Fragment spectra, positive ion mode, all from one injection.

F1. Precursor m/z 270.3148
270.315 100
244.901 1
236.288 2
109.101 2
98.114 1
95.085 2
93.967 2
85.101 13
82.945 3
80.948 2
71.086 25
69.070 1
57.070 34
Ion formula C18H40N+; adduct and structure open. Likely class: Organonitrogen compounds. Confidence 1.00. Retention 7.0 min.
Assigned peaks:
270.315 C18H40N+ (precursor)
85.101 C6H13+
71.086 C5H11+
69.070 C5H9+
57.070 C4H9+

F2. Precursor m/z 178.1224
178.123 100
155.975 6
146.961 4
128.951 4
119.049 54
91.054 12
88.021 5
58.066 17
Ion formula C11H16NO+; adduct and structure open. Confidence 1.00. Retention 7.4 min.
Assigned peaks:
178.123 C11H16NO+ (precursor)
119.049 C8H7O+
91.054 C7H7+
58.066 C3H8N+
Possible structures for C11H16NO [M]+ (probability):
(3-formylphenyl)methyl-trimethylazanium, C[N+](C)(C)Cc1cccc(C=O)c1 34%
(2-formylphenyl)methyl-trimethylazanium, C[N+](C)(C)Cc1ccccc1C=O 27%
trimethyl(phenacyl)azanium, C[N+](C)(C)CC(=O)c1ccccc1 16%
(4-formylphenyl)methyl-trimethylazanium, C[N+](C)(C)Cc1ccc(C=O)cc1 4%
not listed 19%

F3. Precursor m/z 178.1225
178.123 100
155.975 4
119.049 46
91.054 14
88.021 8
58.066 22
Ion formula C11H16NO+; adduct and structure open. Likely class: Benzene and substituted derivatives. Confidence 1.00. Retention 7.5 min.
Assigned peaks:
178.123 C11H16NO+ (precursor)
119.049 C8H7O+
91.054 C7H7+
58.066 C3H8N+
Possible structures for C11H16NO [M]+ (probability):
(3-formylphenyl)methyl-trimethylazanium, C[N+](C)(C)Cc1cccc(C=O)c1 34%
(2-formylphenyl)methyl-trimethylazanium, C[N+](C)(C)Cc1ccccc1C=O 27%
trimethyl(phenacyl)azanium, C[N+](C)(C)CC(=O)c1ccccc1 16%
(4-formylphenyl)methyl-trimethylazanium, C[N+](C)(C)Cc1ccc(C=O)cc1 4%
not listed 19%

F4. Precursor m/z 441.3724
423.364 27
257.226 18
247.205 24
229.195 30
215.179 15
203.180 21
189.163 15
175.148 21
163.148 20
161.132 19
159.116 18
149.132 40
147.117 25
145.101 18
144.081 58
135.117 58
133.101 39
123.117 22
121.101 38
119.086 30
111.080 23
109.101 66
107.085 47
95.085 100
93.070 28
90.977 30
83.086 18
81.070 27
Ion formula C30H49O2+; adduct and structure open. Likely class: Prenol lipids. Confidence 1.00. Retention 6.9 min.
Assigned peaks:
423.364 C30H47O+
257.226 C19H29+
247.205 C17H27O+
229.195 C17H25+
215.179 C16H23+
203.180 C15H23+
189.163 C14H21+
175.148 C13H19+
163.148 C12H19+
161.132 C12H17+
159.116 C12H15+
149.132 C11H17+
147.117 C11H15+
145.101 C11H13+
135.117 C10H15+
133.101 C10H13+
123.117 C9H15+
121.101 C9H13+
119.086 C9H11+
111.080 C7H11O+
109.101 C8H13+
107.085 C8H11+
95.085 C7H11+
93.070 C7H9+
83.086 C6H11+
81.070 C6H9+

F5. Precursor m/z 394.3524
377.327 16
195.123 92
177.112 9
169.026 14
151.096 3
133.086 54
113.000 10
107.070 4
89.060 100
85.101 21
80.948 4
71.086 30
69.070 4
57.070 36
C21H48NO5+; most likely C21H44O5 as [M+NH4]+. No structure assigned. Likely class: Organooxygen compounds. Confidence 0.98. Retention 7.2 min.
Assigned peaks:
377.327 C21H45O5+
195.123 C8H19O5+
107.070 C4H11O3+
85.101 C6H13+
71.086 C5H11+
57.070 C4H9+
Possible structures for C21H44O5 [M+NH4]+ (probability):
2-[2-[2-(2-tridecoxyethoxy)ethoxy]ethoxy]ethanol, CCCCCCCCCCCCCOCCOCCOCCOCCO 30%
2-[2-[2-[2-(11-methyldodecoxy)ethoxy]ethoxy]ethoxy]ethanol, CC(C)CCCCCCCCCCOCCOCCOCCOCCO 5%
not listed 65%

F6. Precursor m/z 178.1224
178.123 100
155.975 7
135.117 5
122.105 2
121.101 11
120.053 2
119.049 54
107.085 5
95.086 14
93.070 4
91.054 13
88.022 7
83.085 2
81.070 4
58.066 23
Ion formula C11H16NO+; adduct and structure open. Confidence 1.00. Retention 7.2 min.
Assigned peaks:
178.123 C11H16NO+ (precursor)
135.117 C10H15+
121.101 C9H13+
119.049 C8H7O+
107.085 C8H11+
95.086 C7H11+
93.070 C7H9+
91.054 C7H7+
81.070 C6H9+
58.066 C3H8N+
Possible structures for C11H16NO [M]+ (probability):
(3-formylphenyl)methyl-trimethylazanium, C[N+](C)(C)Cc1cccc(C=O)c1 34%
(2-formylphenyl)methyl-trimethylazanium, C[N+](C)(C)Cc1ccccc1C=O 27%
trimethyl(phenacyl)azanium, C[N+](C)(C)CC(=O)c1ccccc1 16%
(4-formylphenyl)methyl-trimethylazanium, C[N+](C)(C)Cc1ccc(C=O)cc1 4%
not listed 19%

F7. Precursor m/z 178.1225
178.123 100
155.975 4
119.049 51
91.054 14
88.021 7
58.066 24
Ion formula C11H16NO+; adduct and structure open. Confidence 1.00. Retention 7.0 min.
Assigned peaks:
178.123 C11H16NO+ (precursor)
119.049 C8H7O+
91.054 C7H7+
58.066 C3H8N+
Possible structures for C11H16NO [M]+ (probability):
(3-formylphenyl)methyl-trimethylazanium, C[N+](C)(C)Cc1cccc(C=O)c1 34%
(2-formylphenyl)methyl-trimethylazanium, C[N+](C)(C)Cc1ccccc1C=O 27%
trimethyl(phenacyl)azanium, C[N+](C)(C)CC(=O)c1ccccc1 16%
(4-formylphenyl)methyl-trimethylazanium, C[N+](C)(C)Cc1ccc(C=O)cc1 4%
not listed 19%

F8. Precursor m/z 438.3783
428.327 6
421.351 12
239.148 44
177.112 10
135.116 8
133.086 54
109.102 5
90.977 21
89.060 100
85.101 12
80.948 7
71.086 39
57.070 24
C23H52NO6+; most likely C23H48O6 as [M+NH4]+. No structure assigned. Likely class: Organooxygen compounds. Confidence 0.97. Retention 7.0 min.
Assigned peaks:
421.351 C23H49O6+
239.148 C10H23O6+
135.116 C10H15+
109.102 C8H13+
85.101 C6H13+
71.086 C5H11+
57.070 C4H9+
Possible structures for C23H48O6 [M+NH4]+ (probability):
2-[2-[2-[2-(2-tridecoxyethoxy)ethoxy]ethoxy]ethoxy]ethanol, CCCCCCCCCCCCCOCCOCCOCCOCCOCCO 30%
not listed 70%

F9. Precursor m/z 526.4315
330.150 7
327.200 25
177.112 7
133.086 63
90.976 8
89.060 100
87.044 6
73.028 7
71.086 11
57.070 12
C27H60NO8+; most likely C27H56O8 as [M+NH4]+. No structure assigned. Likely class: Organooxygen compounds. Confidence 0.96. Retention 7.3 min.
Assigned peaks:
87.044 C4H7O2+
73.028 C3H5O2+
71.086 C5H11+
57.070 C4H9+
Possible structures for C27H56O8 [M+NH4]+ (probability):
CCCCCCCCCCCCCOCCOCCOCCOCCOCCOCCOCCO 19%
CCCCCCCCCCCC(C)OCCOCCOCCOCCOCCOCCOCCO (in silico) 10%
not listed 71%

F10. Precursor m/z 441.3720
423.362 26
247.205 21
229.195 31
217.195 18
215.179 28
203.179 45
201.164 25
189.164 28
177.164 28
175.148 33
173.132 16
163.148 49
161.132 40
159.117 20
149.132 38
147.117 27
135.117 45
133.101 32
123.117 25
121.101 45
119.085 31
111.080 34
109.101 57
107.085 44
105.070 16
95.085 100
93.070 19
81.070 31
Ion formula C30H49O2+; adduct and structure open. Likely class: Prenol lipids. Confidence 1.00. Retention 7.1 min.
Assigned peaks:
423.362 C30H47O+
247.205 C17H27O+
229.195 C17H25+
217.195 C16H25+
215.179 C16H23+
203.179 C15H23+
201.164 C15H21+
189.164 C14H21+
177.164 C13H21+
175.148 C13H19+
173.132 C13H17+
163.148 C12H19+
161.132 C12H17+
159.117 C12H15+
149.132 C11H17+
147.117 C11H15+
135.117 C10H15+
133.101 C10H13+
123.117 C9H15+
121.101 C9H13+
119.085 C9H11+
111.080 C7H11O+
109.101 C8H13+
107.085 C8H11+
105.070 C8H9+
95.085 C7H11+
93.070 C7H9+
81.070 C6H9+

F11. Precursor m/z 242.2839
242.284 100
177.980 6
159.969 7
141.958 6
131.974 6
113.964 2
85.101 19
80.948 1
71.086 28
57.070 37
Ion formula C16H36N+; adduct and structure open. Likely class: Organonitrogen compounds. Confidence 1.00. Retention 6.9 min.
Assigned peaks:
242.284 C16H36N+ (precursor)
85.101 C6H13+
71.086 C5H11+
57.070 C4H9+

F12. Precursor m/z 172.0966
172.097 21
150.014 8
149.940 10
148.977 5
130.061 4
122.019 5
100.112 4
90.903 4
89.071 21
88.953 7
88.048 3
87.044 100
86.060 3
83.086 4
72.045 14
Ion formula C8H14NO3+; adduct and structure open. Confidence 0.91. Retention 7.2 min.
Assigned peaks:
172.097 C8H14NO3+ (precursor)
87.044 C4H7O2+
83.086 C6H11+
72.045 C3H6NO+

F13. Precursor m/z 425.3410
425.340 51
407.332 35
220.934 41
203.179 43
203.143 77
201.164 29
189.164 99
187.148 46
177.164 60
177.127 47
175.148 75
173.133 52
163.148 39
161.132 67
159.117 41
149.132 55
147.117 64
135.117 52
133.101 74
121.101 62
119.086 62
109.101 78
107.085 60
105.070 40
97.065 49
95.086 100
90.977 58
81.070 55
Ion formula C29H45O2+; adduct and structure open. Confidence 1.00. Retention 6.9 min.
Assigned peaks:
425.340 C29H45O2+ (precursor)
407.332 C29H43O+
203.179 C15H23+
203.143 C14H19O+
201.164 C15H21+
189.164 C14H21+
187.148 C14H19+
177.164 C13H21+
177.127 C12H17O+
175.148 C13H19+
173.133 C13H17+
163.148 C12H19+
161.132 C12H17+
159.117 C12H15+
149.132 C11H17+
147.117 C11H15+
135.117 C10H15+
133.101 C10H13+
121.101 C9H13+
119.086 C9H11+
109.101 C8H13+
107.085 C8H11+
105.070 C8H9+
97.065 C6H9O+
95.086 C7H11+
81.070 C6H9+

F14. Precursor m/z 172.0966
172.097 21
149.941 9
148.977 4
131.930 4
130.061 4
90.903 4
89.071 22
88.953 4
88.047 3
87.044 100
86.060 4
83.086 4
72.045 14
Ion formula C8H14NO3+; adduct and structure open. Confidence 0.91. Retention 7.6 min.
Assigned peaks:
172.097 C8H14NO3+ (precursor)
87.044 C4H7O2+
86.060 C4H8NO+
72.045 C3H6NO+

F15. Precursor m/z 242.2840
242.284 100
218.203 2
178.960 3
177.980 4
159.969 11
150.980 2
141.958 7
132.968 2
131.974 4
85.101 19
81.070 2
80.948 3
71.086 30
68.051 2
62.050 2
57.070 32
Ion formula C16H36N+; adduct and structure open. Likely class: Organonitrogen compounds. Confidence 1.00. Retention 7.4 min.
Assigned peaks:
242.284 C16H36N+ (precursor)
85.101 C6H13+
71.086 C5H11+
57.070 C4H9+

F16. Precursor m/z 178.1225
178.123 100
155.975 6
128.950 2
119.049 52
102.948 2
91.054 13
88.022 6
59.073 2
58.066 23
Ion formula C11H16NO+; adduct and structure open. Likely class: Benzene and substituted derivatives. Confidence 1.00. Retention 6.8 min.
Assigned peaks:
178.123 C11H16NO+ (precursor)
119.049 C8H7O+
91.054 C7H7+
58.066 C3H8N+
Possible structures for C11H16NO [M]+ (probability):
(3-formylphenyl)methyl-trimethylazanium, C[N+](C)(C)Cc1cccc(C=O)c1 34%
(2-formylphenyl)methyl-trimethylazanium, C[N+](C)(C)Cc1ccccc1C=O 27%
trimethyl(phenacyl)azanium, C[N+](C)(C)CC(=O)c1ccccc1 16%
(4-formylphenyl)methyl-trimethylazanium, C[N+](C)(C)Cc1ccc(C=O)cc1 4%
not listed 19%

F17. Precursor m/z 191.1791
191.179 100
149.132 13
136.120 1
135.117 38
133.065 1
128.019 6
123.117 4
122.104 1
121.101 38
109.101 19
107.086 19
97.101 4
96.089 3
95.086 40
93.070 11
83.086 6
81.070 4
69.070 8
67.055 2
Ion formula C14H23+; adduct and structure open. Confidence 1.00. Retention 7.5 min.
Assigned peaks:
191.179 C14H23+ (precursor)
149.132 C11H17+
135.117 C10H15+
123.117 C9H15+
121.101 C9H13+
109.101 C8H13+
107.086 C8H11+
97.101 C7H13+
95.086 C7H11+
93.070 C7H9+
83.086 C6H11+
81.070 C6H9+
69.070 C5H9+
67.055 C5H7+

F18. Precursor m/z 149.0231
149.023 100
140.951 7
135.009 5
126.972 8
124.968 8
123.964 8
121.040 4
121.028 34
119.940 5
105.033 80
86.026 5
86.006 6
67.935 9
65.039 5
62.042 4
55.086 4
Ion formula C8H5O3+; adduct and structure open. Confidence 1.00. Retention 6.8 min.
Assigned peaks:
149.023 C8H5O3+ (precursor)
121.028 C7H5O2+
105.033 C7H5O+
65.039 C5H5+

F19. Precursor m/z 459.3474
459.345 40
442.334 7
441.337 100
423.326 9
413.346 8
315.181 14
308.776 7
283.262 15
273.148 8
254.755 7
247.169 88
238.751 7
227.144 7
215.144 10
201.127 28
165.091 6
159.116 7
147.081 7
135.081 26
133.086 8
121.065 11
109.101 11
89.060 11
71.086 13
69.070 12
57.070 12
Best ion formula, uncertain: C29H47O4+. Confidence 0.53. Retention 6.8 min.
Assigned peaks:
459.345 C29H47O4+ (precursor)
441.337 C29H45O3+
423.326 C29H43O2+
273.148 C17H21O3+
247.169 C16H23O2+
227.144 C16H19O+
215.144 C15H19O+
201.127 C14H17O+
165.091 C10H13O2+
159.116 C12H15+
147.081 C10H11O+
135.081 C9H11O+
121.065 C8H9O+
109.101 C8H13+
71.086 C5H11+
69.070 C5H9+
57.070 C4H9+

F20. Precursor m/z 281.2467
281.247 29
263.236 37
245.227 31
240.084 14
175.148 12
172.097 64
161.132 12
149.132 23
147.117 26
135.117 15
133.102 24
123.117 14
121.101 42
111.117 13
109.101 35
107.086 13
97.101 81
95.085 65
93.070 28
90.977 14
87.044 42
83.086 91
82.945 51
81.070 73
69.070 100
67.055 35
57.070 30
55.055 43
Ion formula C18H33O2+; adduct and structure open. Likely class: Fatty Acyls. Confidence 1.00. Retention 7.4 min.
Assigned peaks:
281.247 C18H33O2+ (precursor)
263.236 C18H31O+
245.227 C18H29+
149.132 C11H17+
147.117 C11H15+
135.117 C10H15+
133.102 C10H13+
123.117 C9H15+
121.101 C9H13+
111.117 C8H15+
109.101 C8H13+
107.086 C8H11+
97.101 C7H13+
95.085 C7H11+
93.070 C7H9+
87.044 C4H7O2+
83.086 C6H11+
81.070 C6H9+
69.070 C5H9+
67.055 C5H7+
57.070 C4H9+
55.055 C4H7+

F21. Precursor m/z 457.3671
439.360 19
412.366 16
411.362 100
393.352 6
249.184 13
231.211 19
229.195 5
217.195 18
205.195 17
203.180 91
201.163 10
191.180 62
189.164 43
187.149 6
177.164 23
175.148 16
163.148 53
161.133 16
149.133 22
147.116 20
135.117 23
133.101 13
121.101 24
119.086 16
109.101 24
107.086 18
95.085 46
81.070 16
C30H49O3+; most likely C30H48O3 as [M+H]+. No structure assigned. Confidence 0.96. Retention 7.6 min.
Assigned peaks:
411.362 C29H47O+
393.352 C29H45+
249.184 C16H25O2+
231.211 C17H27+
229.195 C17H25+
217.195 C16H25+
205.195 C15H25+
203.180 C15H23+
201.163 C15H21+
191.180 C14H23+
189.164 C14H21+
187.149 C14H19+
177.164 C13H21+
175.148 C13H19+
163.148 C12H19+
161.133 C12H17+
149.133 C11H17+
147.116 C11H15+
135.117 C10H15+
133.101 C10H13+
121.101 C9H13+
119.086 C9H11+
109.101 C8H13+
107.086 C8H11+
95.085 C7H11+
81.070 C6H9+
Possible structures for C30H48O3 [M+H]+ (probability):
Oleanolic acid, CC1(C)CCC2(C(=O)O)CCC3(C)C(=CCC4C5(C)CCC(O)C(C)(C)C5CCC43C)C2C1 30%
Ursolic acid, CC1CCC2(C(=O)O)CCC3(C)C(=CCC4C5(C)CCC(O)C(C)(C)C5CCC43C)C2C1C 15%
CC(C)=C1CCC2(C(=O)O)CCC3(C)C(CCC4C5(C)CCC(O)C(C)(C)C5CCC43C)C12 8%
28-oxoallobetulin, CC1(C)CCC23CCC4(C)C(CCC5C6(C)CCC(O)C(C)(C)C6CCC54C)C2C1OC3=O 4%
Maprounic acid, CC1(C)CCC2(C(=O)O)CC=C3C(C)(CCC4C3(C)CCC3C(C)(C)C(O)CCC43C)C2C1 3%
not listed 40%

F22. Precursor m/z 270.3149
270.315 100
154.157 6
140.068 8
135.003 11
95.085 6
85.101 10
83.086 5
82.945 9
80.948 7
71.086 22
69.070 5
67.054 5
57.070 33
Ion formula C18H40N+; adduct and structure open. Likely class: Organonitrogen compounds. Confidence 1.00. Retention 7.3 min.
Assigned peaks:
270.315 C18H40N+ (precursor)
85.101 C6H13+
83.086 C6H11+
71.086 C5H11+
69.070 C5H9+
57.070 C4H9+

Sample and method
Organism or sample type: Mus musculus
Acquired on: Q Exactive
Preparation in this study: Mouse feces extracts analysed by C18 reversed-phase UHPLC on a Thermo Q Exactive, positive polarity LC-MS/MS.
Run details: genotype: wild type; medium: normal chow diet; material: feces
Study: SEED - Fpr1
Tags: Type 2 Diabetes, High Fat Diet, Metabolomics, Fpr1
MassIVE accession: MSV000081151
